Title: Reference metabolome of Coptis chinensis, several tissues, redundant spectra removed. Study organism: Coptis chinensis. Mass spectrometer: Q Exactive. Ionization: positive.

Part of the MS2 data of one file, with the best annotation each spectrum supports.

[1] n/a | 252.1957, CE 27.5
235.1692	100	C15H23O2+ (loss of NH3)
121.1015	46	C9H13+ (loss of C6H13NO2)
93.0705	46	C7H9+ (loss of C8H17NO2)
133.1012	43	C10H13+ (loss of C5H13NO2)
137.0963	37
252.1956	34	C15H26NO2+ precursor
119.0858	31	C9H11+ (loss of C6H15NO2)
217.1589	31	C15H21O+ (loss of H2O + NH3)
67.0551	29	C5H7+ (loss of C10H19NO2)
107.0860	29	C8H11+ (loss of C7H15NO2)
199.1483	28	C15H19+ (loss of 2 H2O + NH3)
81.0707	27	C6H9+ (loss of C9H17NO2)
111.0808	26
91.0549	25	C7H7+ (loss of C8H19NO2)
95.0861	24	C7H11+ (loss of C8H15NO2)
79.0550	24	C6H7+ (loss of C9H19NO2)
189.1637	22	C14H21+ (loss of CH5NO2)
97.0653	19
123.0807	17
135.0801	17	C9H11O+ (loss of C6H15NO)
109.1014	15	C8H13+ (loss of C7H13NO2)
125.0604	14	C7H9O2+ (loss of C8H17N)
131.0854	11
83.0862	11
135.1171	10
105.0703	9	C8H9+ (loss of C7H17NO2)
69.0706	9	C5H9+ (loss of C10H17NO2)
151.1119	8
Assignment: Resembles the [M+NH4]+ spectrum of ilicic acid (C=C(C(=O)O)C1CCC2(C)CCCC(C)(O)C2C1, m/z 270.2064); the precursor differs by -H2O. (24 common, 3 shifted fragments) That gives C15H26NO2+. The formula is firmer than the structure.

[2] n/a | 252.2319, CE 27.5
95.0860	100	C7H11+ (loss of C9H19NO)
81.0706	80	C6H9+ (loss of C10H21NO)
252.2314	64	C16H30NO+ precursor
69.0707	62	C5H9+ (loss of C11H21NO)
217.1951	58	C16H25+ (loss of H2O + NH3)
67.0551	56	C5H7+ (loss of C11H23NO)
109.1014	53	C8H13+ (loss of C8H17NO)
235.2051	52	C16H27O+ (loss of NH3)
55.0552	36	C4H7+ (loss of C12H23NO)
83.0863	33	C6H11+ (loss of C10H19NO)
123.1171	26	C9H15+ (loss of C7H15NO)
133.1012	23	C10H13+ (loss of C6H17NO)
97.1015	22	C7H13+ (loss of C9H17NO)
137.1325	21	C10H17+ (loss of C6H13NO)
119.0857	20	C9H11+ (loss of C7H19NO)
107.0861	20	C8H11+ (loss of C8H19NO)
93.0705	16	C7H9+ (loss of C9H21NO)
147.1165	15
135.1168	15	C10H15+ (loss of C6H15NO)
79.0551	15	C6H7+ (loss of C10H23NO)
121.1015	13	C9H13+ (loss of C7H17NO)
100.0763	8	C5H10NO+ (loss of C11H20)
71.0864	8	C5H11+ (loss of C11H19NO)
151.1482	8	C11H19+ (loss of C5H11NO)
137.0963	8	C9H13O+ (loss of C7H17N)
161.1325	8
57.0707	8	C4H9+ (loss of C12H21NO)
114.0917	8	C6H12NO+ (loss of C10H18)
Assignment: Composition C16H30NO+; not identified further. Estimated probability 1.00.

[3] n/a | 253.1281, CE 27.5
85.0291	100	C4H5O2+ (loss of C6H16O5)
73.0656	52	C4H9O+ (loss of C6H12O6)
150.0549	39
127.0392	19	C6H7O3+ (loss of C4H14O4)
145.0495	18
97.0287	17	C5H5O2+ (loss of C5H16O5)
69.0343	15	C4H5O+ (loss of C6H16O6)
109.0288	11	C6H5O2+ (loss of C4H16O5)
55.0552	9	C4H7+ (loss of C6H14O7)
81.0341	7	C5H5O+ (loss of C5H16O6)
61.0292	6	C2H5O2+ (loss of C8H16O5)
57.0344	5	C3H5O+ (loss of C7H16O6)
163.0601	5	C6H11O5+ (loss of C4H10O2)
99.0446	5	C5H7O2+ (loss of C5H14O5)
132.0369	3
120.0809	3
145.9988	2
87.0449	2
73.0290	2
91.0395	2
Assignment: Ion C10H21O7+, likely [M+H]+ of C10H20O7; structure open. Estimated probability 0.97.

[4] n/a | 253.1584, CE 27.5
253.1584	100	C18H21O+ precursor
119.0857	47	C9H11+ (loss of C9H10O)
143.0856	34	C11H11+ (loss of C7H10O)
105.0703	17	C8H9+ (loss of C10H12O)
131.0855	16	C10H11+ (loss of C8H10O)
195.1164	14	C15H15+ (loss of C3H6O)
157.1012	14	C12H13+ (loss of C6H8O)
169.1011	9	C13H13+ (loss of C5H8O)
91.0548	9	C7H7+ (loss of C11H14O)
155.0855	8	C12H11+ (loss of C6H10O)
95.0859	7	C7H11+ (loss of C11H10O)
211.1485	7	C16H19+ (loss of C2H2O)
210.1395	7	C16H18+•
209.1326	7	C16H17+ (loss of C2H4O)
211.1115	6	C15H15O+ (loss of C3H6)
235.1483	6	C18H19+ (loss of H2O)
196.1243	6	C15H16+•
81.0705	6	C6H9+ (loss of C12H12O)
183.1170	5	C14H15+ (loss of C4H6O)
117.0700	5	C9H9+ (loss of C9H12O)
109.1015	5	C8H13+ (loss of C10H8O)
181.1011	5	C14H13+ (loss of C4H8O)
238.1350	5
156.0939	3
197.1329	3	C15H17+ (loss of C3H4O)
133.1013	2	C10H13+ (loss of C8H8O)
93.0703	2	C7H9+ (loss of C11H12O)
220.1255	2
Assignment: Composition C18H21O+; not identified further. Estimated probability 0.98.

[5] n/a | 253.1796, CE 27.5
81.0707	100	C6H9+ (loss of C9H16O3)
97.0654	48	C6H9O+ (loss of C9H16O2)
105.0704	30	C8H9+ (loss of C7H16O3)
107.0860	30	C8H11+ (loss of C7H14O3)
95.0861	30	C7H11+ (loss of C8H14O3)
135.1169	29	C10H15+ (loss of C5H10O3)
133.1014	29	C10H13+ (loss of C5H12O3)
109.1015	28	C8H13+ (loss of C7H12O3)
93.0705	26	C7H9+ (loss of C8H16O3)
67.0552	23	C5H7+ (loss of C10H18O3)
85.0291	23	C4H5O2+ (loss of C11H20O)
69.0708	22	C5H9+ (loss of C10H16O3)
79.0550	21	C6H7+ (loss of C9H18O3)
119.0859	21	C9H11+ (loss of C6H14O3)
121.1017	20	C9H13+ (loss of C6H12O3)
147.1171	20	C11H15+ (loss of C4H10O3)
149.1325	19	C11H17+ (loss of C4H8O3)
159.1165	14	C12H15+ (loss of C3H10O3)
253.1800	12	C15H25O3+ precursor
125.0600	12	C7H9O2+ (loss of C8H16O)
161.1322	12	C12H17+ (loss of C3H8O3)
91.0548	11	C7H7+ (loss of C8H18O3)
75.0449	10	C3H7O2+ (loss of C12H18O)
217.1592	10	C15H21O+ (loss of 2 H2O)
123.1171	10	C9H15+ (loss of C6H10O3)
95.0497	9	C6H7O+ (loss of C9H18O2)
137.0962	9	C9H13O+ (loss of C6H12O2)
143.0857	9
Assignment: Composition C15H25O3+; not identified further. Estimated probability 0.99.
